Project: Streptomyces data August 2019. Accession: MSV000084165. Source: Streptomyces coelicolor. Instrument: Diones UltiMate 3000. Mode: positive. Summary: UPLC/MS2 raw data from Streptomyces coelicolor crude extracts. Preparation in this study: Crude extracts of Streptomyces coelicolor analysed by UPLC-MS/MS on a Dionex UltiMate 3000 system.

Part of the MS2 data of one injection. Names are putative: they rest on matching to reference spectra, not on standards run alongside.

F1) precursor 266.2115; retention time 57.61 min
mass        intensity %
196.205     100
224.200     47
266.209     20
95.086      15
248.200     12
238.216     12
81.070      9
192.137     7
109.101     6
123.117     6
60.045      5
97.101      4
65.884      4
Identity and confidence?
Ion formula C16H28NO2+; adduct and structure open.
Peak assignments: m/z 266.209 C16H28NO2+ (precursor) | m/z 248.200 C16H26NO+ (H2O lost) | m/z 238.216 C15H28NO+ (CO lost) | m/z 224.200 C14H26NO+ (C2H2O lost) | m/z 196.205 C13H26N+ (C3H2O2 lost) | m/z 192.137 C12H18NO+ (C4H10O lost) | m/z 123.117 C9H15+ | m/z 109.101 C8H13+ | m/z 97.101 C7H13+ | m/z 95.086 C7H11+ | m/z 81.070 C6H9+ | m/z 60.045 C2H6NO+

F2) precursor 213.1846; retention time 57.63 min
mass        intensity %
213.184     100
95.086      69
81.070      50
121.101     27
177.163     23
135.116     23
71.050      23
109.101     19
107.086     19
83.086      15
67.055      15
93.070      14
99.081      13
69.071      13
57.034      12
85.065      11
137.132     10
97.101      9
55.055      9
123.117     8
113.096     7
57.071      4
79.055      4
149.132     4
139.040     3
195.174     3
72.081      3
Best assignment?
Ion formula C13H25O2+; adduct and structure open.
Peak assignments: m/z 213.184 C13H25O2+ (precursor) | m/z 195.174 C13H23O+ (H2O lost) | m/z 177.163 C13H21+ (2 H2O lost) | m/z 149.132 C11H17+ (C2H8O2 lost) | m/z 137.132 C10H17+ (C3H8O2 lost) | m/z 135.116 C10H15+ (C3H10O2 lost) | m/z 123.117 C9H15+ (C4H10O2 lost) | m/z 113.096 C7H13O+ | m/z 109.101 C8H13+ | m/z 107.086 C8H11+ | m/z 99.081 C6H11O+ | m/z 97.101 C7H13+ | m/z 95.086 C7H11+ | m/z 93.070 C7H9+ | m/z 85.065 C5H9O+ | m/z 83.086 C6H11+ | m/z 81.070 C6H9+ | m/z 79.055 C6H7+ | m/z 71.050 C4H7O+ | m/z 69.071 C5H9+ | m/z 67.055 C5H7+ | m/z 57.071 C4H9+ | m/z 57.034 C3H5O+ | m/z 55.055 C4H7+

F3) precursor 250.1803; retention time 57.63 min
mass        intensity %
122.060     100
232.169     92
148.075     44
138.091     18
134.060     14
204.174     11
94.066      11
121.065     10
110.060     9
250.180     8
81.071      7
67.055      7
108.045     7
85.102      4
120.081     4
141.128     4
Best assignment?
Ion C15H24NO2+, likely [M+H]+ of C15H23NO2; structure open.
Peak assignments: m/z 250.180 C15H24NO2+ (precursor) | m/z 232.169 C15H22NO+ (H2O lost) | m/z 204.174 C14H22N+ (CH2O2 lost) | m/z 148.075 C9H10NO+ | m/z 141.128 C9H17O+ | m/z 138.091 C8H12NO+ | m/z 134.060 C8H8NO+ | m/z 122.060 C7H8NO+ | m/z 121.065 C8H9O+ | m/z 120.081 C8H10N+ | m/z 110.060 C6H8NO+ | m/z 108.045 C6H6NO+ | m/z 94.066 C6H8N+ | m/z 85.102 C6H13+

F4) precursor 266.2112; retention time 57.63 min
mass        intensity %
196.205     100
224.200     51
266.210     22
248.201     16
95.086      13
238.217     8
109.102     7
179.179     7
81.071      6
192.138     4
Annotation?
Ion formula C16H28NO2+; adduct and structure open.
Peak assignments: m/z 266.210 C16H28NO2+ (precursor) | m/z 248.201 C16H26NO+ (H2O lost) | m/z 238.217 C15H28NO+ (CO lost) | m/z 224.200 C14H26NO+ (C2H2O lost) | m/z 196.205 C13H26N+ (C3H2O2 lost) | m/z 192.138 C12H18NO+ (C4H10O lost) | m/z 179.179 C13H23+ (C3H5NO2 lost) | m/z 109.102 C8H13+ | m/z 95.086 C7H11+ | m/z 81.071 C6H9+

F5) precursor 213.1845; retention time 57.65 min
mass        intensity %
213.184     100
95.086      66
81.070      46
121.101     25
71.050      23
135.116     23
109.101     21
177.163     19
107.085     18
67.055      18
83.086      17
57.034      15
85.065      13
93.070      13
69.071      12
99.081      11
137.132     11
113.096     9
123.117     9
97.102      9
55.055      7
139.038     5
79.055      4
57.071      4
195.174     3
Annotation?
Ion C13H25O2+, likely [M+H]+ of C13H24O2; structure open.
Peak assignments: m/z 213.184 C13H25O2+ (precursor) | m/z 195.174 C13H23O+ (H2O lost) | m/z 177.163 C13H21+ (2 H2O lost) | m/z 137.132 C10H17+ (C3H8O2 lost) | m/z 135.116 C10H15+ (C3H10O2 lost) | m/z 123.117 C9H15+ (C4H10O2 lost) | m/z 113.096 C7H13O+ | m/z 109.101 C8H13+ | m/z 107.085 C8H11+ | m/z 99.081 C6H11O+ | m/z 97.102 C7H13+ | m/z 95.086 C7H11+ | m/z 93.070 C7H9+ | m/z 85.065 C5H9O+ | m/z 83.086 C6H11+ | m/z 81.070 C6H9+ | m/z 79.055 C6H7+ | m/z 71.050 C4H7O+ | m/z 69.071 C5H9+ | m/z 67.055 C5H7+ | m/z 57.071 C4H9+ | m/z 57.034 C3H5O+ | m/z 55.055 C4H7+

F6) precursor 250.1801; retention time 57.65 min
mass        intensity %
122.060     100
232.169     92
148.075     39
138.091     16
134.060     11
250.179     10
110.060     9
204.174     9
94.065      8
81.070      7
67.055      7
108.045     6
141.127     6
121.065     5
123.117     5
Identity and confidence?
Ion C15H24NO2+, likely [M+H]+ of C15H23NO2; structure open.
Peak assignments: m/z 250.179 C15H24NO2+ (precursor) | m/z 232.169 C15H22NO+ (H2O lost) | m/z 204.174 C14H22N+ (CH2O2 lost) | m/z 148.075 C9H10NO+ | m/z 141.127 C9H17O+ | m/z 138.091 C8H12NO+ | m/z 134.060 C8H8NO+ | m/z 123.117 C9H15+ | m/z 122.060 C7H8NO+ | m/z 121.065 C8H9O+ | m/z 110.060 C6H8NO+ | m/z 108.045 C6H6NO+ | m/z 94.065 C6H8N+ | m/z 81.070 C6H9+ | m/z 67.055 C5H7+

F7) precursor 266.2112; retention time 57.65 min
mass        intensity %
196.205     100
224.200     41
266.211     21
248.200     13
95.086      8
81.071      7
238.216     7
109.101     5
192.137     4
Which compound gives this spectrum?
Ion formula C16H28NO2+; adduct and structure open.
Peak assignments: m/z 266.211 C16H28NO2+ (precursor) | m/z 248.200 C16H26NO+ (H2O lost) | m/z 238.216 C15H28NO+ (CO lost) | m/z 224.200 C14H26NO+ (C2H2O lost) | m/z 196.205 C13H26N+ (C3H2O2 lost) | m/z 192.137 C12H18NO+ (C4H10O lost) | m/z 109.101 C8H13+ | m/z 95.086 C7H11+ | m/z 81.071 C6H9+

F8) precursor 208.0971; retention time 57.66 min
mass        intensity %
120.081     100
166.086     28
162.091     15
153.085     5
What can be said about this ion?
Putatively N-acetylphenylalanine (C11H13NO3, [M+H]+): CC(=O)NC(Cc1ccccc1)C(=O)O.
Peak assignments: m/z 166.086 C9H12NO2+ (C2H2O lost) | m/z 162.091 C10H12NO+ (CH2O2 lost) | m/z 120.081 C8H10N+ phenylalanine immonium

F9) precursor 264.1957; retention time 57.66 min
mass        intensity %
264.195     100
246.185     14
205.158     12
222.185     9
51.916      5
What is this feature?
Ion C16H26NO2+, likely [M+H]+ of C16H25NO2; structure open.
Structure candidates for C16H25NO2 [M+H]+, most likely first: Fawcettimine, CC1CC2CC(=O)C3CCCN4CCCC23C4(O)C1 (0.37) | Lycodoline, CC1CC2CC(=O)C3CCCN4CCCC2(O)C34C1 (0.17) | Annofoline, CC1CC23C4CCCN2CCCC3C(CC4O)C1=O (0.05) | something else (0.41)
Peak assignments: m/z 264.195 C16H26NO2+ (precursor) | m/z 246.185 C16H24NO+ (H2O lost) | m/z 222.185 C14H24NO+ (C2H2O lost) | m/z 205.158 C14H21O+ (C2H5NO lost)

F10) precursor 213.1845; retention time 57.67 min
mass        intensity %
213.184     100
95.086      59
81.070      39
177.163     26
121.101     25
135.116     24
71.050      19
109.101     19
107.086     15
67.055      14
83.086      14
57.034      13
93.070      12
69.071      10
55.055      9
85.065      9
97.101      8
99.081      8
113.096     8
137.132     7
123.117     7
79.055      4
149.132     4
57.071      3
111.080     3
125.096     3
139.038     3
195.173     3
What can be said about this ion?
Ion C13H25O2+, likely [M+H]+ of C13H24O2; structure open.
Peak assignments: m/z 213.184 C13H25O2+ (precursor) | m/z 195.173 C13H23O+ (H2O lost) | m/z 177.163 C13H21+ (2 H2O lost) | m/z 149.132 C11H17+ (C2H8O2 lost) | m/z 137.132 C10H17+ (C3H8O2 lost) | m/z 135.116 C10H15+ (C3H10O2 lost) | m/z 125.096 C8H13O+ (C5H12O lost) | m/z 123.117 C9H15+ (C4H10O2 lost) | m/z 113.096 C7H13O+ | m/z 111.080 C7H11O+ | m/z 109.101 C8H13+ | m/z 107.086 C8H11+ | m/z 99.081 C6H11O+ | m/z 97.101 C7H13+ | m/z 95.086 C7H11+ | m/z 93.070 C7H9+ | m/z 85.065 C5H9O+ | m/z 83.086 C6H11+ | m/z 81.070 C6H9+ | m/z 79.055 C6H7+ | m/z 71.050 C4H7O+ | m/z 69.071 C5H9+ | m/z 67.055 C5H7+ | m/z 57.034 C3H5O+ | m/z 55.055 C4H7+

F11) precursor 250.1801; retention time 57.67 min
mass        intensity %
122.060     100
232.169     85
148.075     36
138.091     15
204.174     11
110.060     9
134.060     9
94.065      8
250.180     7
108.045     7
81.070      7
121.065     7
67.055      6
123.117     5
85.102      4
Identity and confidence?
Ion C15H24NO2+, likely [M+H]+ of C15H23NO2; structure open.
Peak assignments: m/z 250.180 C15H24NO2+ (precursor) | m/z 232.169 C15H22NO+ (H2O lost) | m/z 204.174 C14H22N+ (CH2O2 lost) | m/z 148.075 C9H10NO+ | m/z 138.091 C8H12NO+ | m/z 134.060 C8H8NO+ | m/z 123.117 C9H15+ | m/z 122.060 C7H8NO+ | m/z 121.065 C8H9O+ | m/z 110.060 C6H8NO+ | m/z 108.045 C6H6NO+ | m/z 94.065 C6H8N+ | m/z 85.102 C6H13+ | m/z 81.070 C6H9+ | m/z 67.055 C5H7+

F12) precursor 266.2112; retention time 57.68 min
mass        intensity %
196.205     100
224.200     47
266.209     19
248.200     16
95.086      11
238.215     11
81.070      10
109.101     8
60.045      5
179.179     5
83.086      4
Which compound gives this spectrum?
Ion formula C16H28NO2+; adduct and structure open.
Peak assignments: m/z 266.209 C16H28NO2+ (precursor) | m/z 248.200 C16H26NO+ (H2O lost) | m/z 238.215 C15H28NO+ (CO lost) | m/z 224.200 C14H26NO+ (C2H2O lost) | m/z 196.205 C13H26N+ (C3H2O2 lost) | m/z 179.179 C13H23+ (C3H5NO2 lost) | m/z 109.101 C8H13+ | m/z 95.086 C7H11+ | m/z 83.086 C6H11+ | m/z 81.070 C6H9+ | m/z 60.045 C2H6NO+

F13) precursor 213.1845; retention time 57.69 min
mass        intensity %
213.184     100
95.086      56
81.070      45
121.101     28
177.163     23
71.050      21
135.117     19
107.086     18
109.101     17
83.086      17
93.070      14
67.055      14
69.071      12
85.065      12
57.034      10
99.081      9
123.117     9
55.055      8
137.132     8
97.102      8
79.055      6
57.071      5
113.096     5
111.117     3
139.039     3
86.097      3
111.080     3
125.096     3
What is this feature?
Ion C13H25O2+, likely [M+H]+ of C13H24O2; structure open.
Peak assignments: m/z 213.184 C13H25O2+ (precursor) | m/z 177.163 C13H21+ (2 H2O lost) | m/z 137.132 C10H17+ (C3H8O2 lost) | m/z 135.117 C10H15+ (C3H10O2 lost) | m/z 125.096 C8H13O+ (C5H12O lost) | m/z 123.117 C9H15+ (C4H10O2 lost) | m/z 113.096 C7H13O+ | m/z 111.117 C8H15+ | m/z 111.080 C7H11O+ | m/z 109.101 C8H13+ | m/z 107.086 C8H11+ | m/z 99.081 C6H11O+ | m/z 97.102 C7H13+ | m/z 95.086 C7H11+ | m/z 93.070 C7H9+ | m/z 85.065 C5H9O+ | m/z 83.086 C6H11+ | m/z 81.070 C6H9+ | m/z 79.055 C6H7+ | m/z 71.050 C4H7O+ | m/z 69.071 C5H9+ | m/z 67.055 C5H7+ | m/z 57.071 C4H9+ | m/z 57.034 C3H5O+ | m/z 55.055 C4H7+

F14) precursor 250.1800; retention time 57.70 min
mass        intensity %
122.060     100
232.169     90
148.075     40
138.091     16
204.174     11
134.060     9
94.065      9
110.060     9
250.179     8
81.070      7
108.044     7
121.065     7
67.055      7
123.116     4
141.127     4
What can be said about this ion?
Ion C15H24NO2+, likely [M+H]+ of C15H23NO2; structure open.
Peak assignments: m/z 250.179 C15H24NO2+ (precursor) | m/z 232.169 C15H22NO+ (H2O lost) | m/z 204.174 C14H22N+ (CH2O2 lost) | m/z 148.075 C9H10NO+ | m/z 141.127 C9H17O+ | m/z 138.091 C8H12NO+ | m/z 134.060 C8H8NO+ | m/z 123.116 C9H15+ | m/z 122.060 C7H8NO+ | m/z 121.065 C8H9O+ | m/z 110.060 C6H8NO+ | m/z 108.044 C6H6NO+ | m/z 94.065 C6H8N+ | m/z 81.070 C6H9+ | m/z 67.055 C5H7+

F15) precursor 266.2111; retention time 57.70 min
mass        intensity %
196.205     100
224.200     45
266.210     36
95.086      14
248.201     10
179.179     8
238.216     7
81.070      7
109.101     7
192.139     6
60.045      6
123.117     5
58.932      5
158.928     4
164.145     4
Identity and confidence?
Ion formula C16H28NO2+; adduct and structure open.
Peak assignments: m/z 266.210 C16H28NO2+ (precursor) | m/z 248.201 C16H26NO+ (H2O lost) | m/z 238.216 C15H28NO+ (CO lost) | m/z 224.200 C14H26NO+ (C2H2O lost) | m/z 196.205 C13H26N+ (C3H2O2 lost) | m/z 179.179 C13H23+ (C3H5NO2 lost) | m/z 123.117 C9H15+ | m/z 109.101 C8H13+ | m/z 95.086 C7H11+ | m/z 81.070 C6H9+

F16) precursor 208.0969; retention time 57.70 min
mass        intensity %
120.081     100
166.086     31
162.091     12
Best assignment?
Neutral formula C11H13NO3 ([M+H]+); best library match N-acetylphenylalanine, SMILES CC(=O)NC(Cc1ccccc1)C(=O)O.
Peak assignments: m/z 166.086 C9H12NO2+ (C2H2O lost) | m/z 162.091 C10H12NO+ (CH2O2 lost) | m/z 120.081 C8H10N+ phenylalanine immonium

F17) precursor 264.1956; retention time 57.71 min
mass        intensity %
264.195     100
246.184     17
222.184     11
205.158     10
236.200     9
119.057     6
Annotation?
Ion C16H26NO2+, likely [M+H]+ of C16H25NO2; structure open.
Structure candidates for C16H25NO2 [M+H]+, most likely first: Fawcettimine, CC1CC2CC(=O)C3CCCN4CCCC23C4(O)C1 (0.30) | Lycodoline, CC1CC2CC(=O)C3CCCN4CCCC2(O)C34C1 (0.15) | CC1CCC2(O)N3CCCC4C(=O)CC1C42CCC3 (0.05) | something else (0.50)
Peak assignments: m/z 264.195 C16H26NO2+ (precursor) | m/z 246.184 C16H24NO+ (H2O lost) | m/z 236.200 C15H26NO+ (CO lost) | m/z 222.184 C14H24NO+ (C2H2O lost) | m/z 205.158 C14H21O+ (C2H5NO lost)

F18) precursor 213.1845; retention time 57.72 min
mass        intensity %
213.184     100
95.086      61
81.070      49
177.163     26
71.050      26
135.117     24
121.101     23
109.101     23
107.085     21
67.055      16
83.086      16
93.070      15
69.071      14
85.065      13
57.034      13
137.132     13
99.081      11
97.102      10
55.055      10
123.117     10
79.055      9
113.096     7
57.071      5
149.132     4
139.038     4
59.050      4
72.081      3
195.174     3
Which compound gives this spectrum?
Ion C13H25O2+, likely [M+H]+ of C13H24O2; structure open.
Peak assignments: m/z 213.184 C13H25O2+ (precursor) | m/z 195.174 C13H23O+ (H2O lost) | m/z 177.163 C13H21+ (2 H2O lost) | m/z 149.132 C11H17+ (C2H8O2 lost) | m/z 137.132 C10H17+ (C3H8O2 lost) | m/z 135.117 C10H15+ (C3H10O2 lost) | m/z 123.117 C9H15+ (C4H10O2 lost) | m/z 113.096 C7H13O+ | m/z 109.101 C8H13+ | m/z 107.085 C8H11+ | m/z 99.081 C6H11O+ | m/z 97.102 C7H13+ | m/z 95.086 C7H11+ | m/z 93.070 C7H9+ | m/z 85.065 C5H9O+ | m/z 83.086 C6H11+ | m/z 81.070 C6H9+ | m/z 79.055 C6H7+ | m/z 71.050 C4H7O+ | m/z 69.071 C5H9+ | m/z 67.055 C5H7+ | m/z 59.050 C3H7O+ | m/z 57.071 C4H9+ | m/z 57.034 C3H5O+ | m/z 55.055 C4H7+

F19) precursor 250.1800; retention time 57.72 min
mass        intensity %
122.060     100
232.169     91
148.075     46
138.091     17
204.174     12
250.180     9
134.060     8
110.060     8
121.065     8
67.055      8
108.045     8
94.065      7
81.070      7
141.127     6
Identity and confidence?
Ion C15H24NO2+, likely [M+H]+ of C15H23NO2; structure open.
Peak assignments: m/z 250.180 C15H24NO2+ (precursor) | m/z 232.169 C15H22NO+ (H2O lost) | m/z 204.174 C14H22N+ (CH2O2 lost) | m/z 148.075 C9H10NO+ | m/z 141.127 C9H17O+ | m/z 138.091 C8H12NO+ | m/z 134.060 C8H8NO+ | m/z 122.060 C7H8NO+ | m/z 121.065 C8H9O+ | m/z 110.060 C6H8NO+ | m/z 108.045 C6H6NO+ | m/z 94.065 C6H8N+ | m/z 81.070 C6H9+ | m/z 67.055 C5H7+

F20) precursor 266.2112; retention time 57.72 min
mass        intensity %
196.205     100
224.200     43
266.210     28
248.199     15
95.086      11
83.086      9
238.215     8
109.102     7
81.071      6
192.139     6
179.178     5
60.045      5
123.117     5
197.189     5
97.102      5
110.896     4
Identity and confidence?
Ion formula C16H28NO2+; adduct and structure open.
Peak assignments: m/z 266.210 C16H28NO2+ (precursor) | m/z 248.199 C16H26NO+ (H2O lost) | m/z 238.215 C15H28NO+ (CO lost) | m/z 224.200 C14H26NO+ (C2H2O lost) | m/z 197.189 C13H25O+ (C3H3NO lost) | m/z 196.205 C13H26N+ (C3H2O2 lost) | m/z 192.139 C12H18NO+ (C4H10O lost) | m/z 179.178 C13H23+ (C3H5NO2 lost) | m/z 123.117 C9H15+ | m/z 109.102 C8H13+ | m/z 97.102 C7H13+ | m/z 95.086 C7H11+ | m/z 83.086 C6H11+ | m/z 60.045 C2H6NO+

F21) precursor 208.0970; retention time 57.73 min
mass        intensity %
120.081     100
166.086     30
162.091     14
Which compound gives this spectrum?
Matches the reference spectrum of N-acetylphenylalanine. Formula C11H13NO3, ion [M+H]+, structure CC(=O)NC(Cc1ccccc1)C(=O)O. Regioisomers cannot be ruled out by MS2.
Peak assignments: m/z 166.086 C9H12NO2+ (C2H2O lost) | m/z 162.091 C10H12NO+ (CH2O2 lost) | m/z 120.081 C8H10N+ phenylalanine immonium

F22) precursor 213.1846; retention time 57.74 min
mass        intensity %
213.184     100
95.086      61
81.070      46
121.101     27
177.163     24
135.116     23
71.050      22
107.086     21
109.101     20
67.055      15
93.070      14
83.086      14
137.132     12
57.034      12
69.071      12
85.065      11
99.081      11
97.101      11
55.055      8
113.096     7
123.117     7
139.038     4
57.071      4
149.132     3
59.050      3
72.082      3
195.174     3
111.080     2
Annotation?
Ion C13H25O2+, likely [M+H]+ of C13H24O2; structure open.
Peak assignments: m/z 213.184 C13H25O2+ (precursor) | m/z 195.174 C13H23O+ (H2O lost) | m/z 177.163 C13H21+ (2 H2O lost) | m/z 149.132 C11H17+ (C2H8O2 lost) | m/z 137.132 C10H17+ (C3H8O2 lost) | m/z 135.116 C10H15+ (C3H10O2 lost) | m/z 123.117 C9H15+ (C4H10O2 lost) | m/z 113.096 C7H13O+ | m/z 111.080 C7H11O+ | m/z 109.101 C8H13+ | m/z 107.086 C8H11+ | m/z 99.081 C6H11O+ | m/z 97.101 C7H13+ | m/z 95.086 C7H11+ | m/z 93.070 C7H9+ | m/z 85.065 C5H9O+ | m/z 83.086 C6H11+ | m/z 81.070 C6H9+ | m/z 71.050 C4H7O+ | m/z 69.071 C5H9+ | m/z 67.055 C5H7+ | m/z 59.050 C3H7O+ | m/z 57.071 C4H9+ | m/z 57.034 C3H5O+ | m/z 55.055 C4H7+
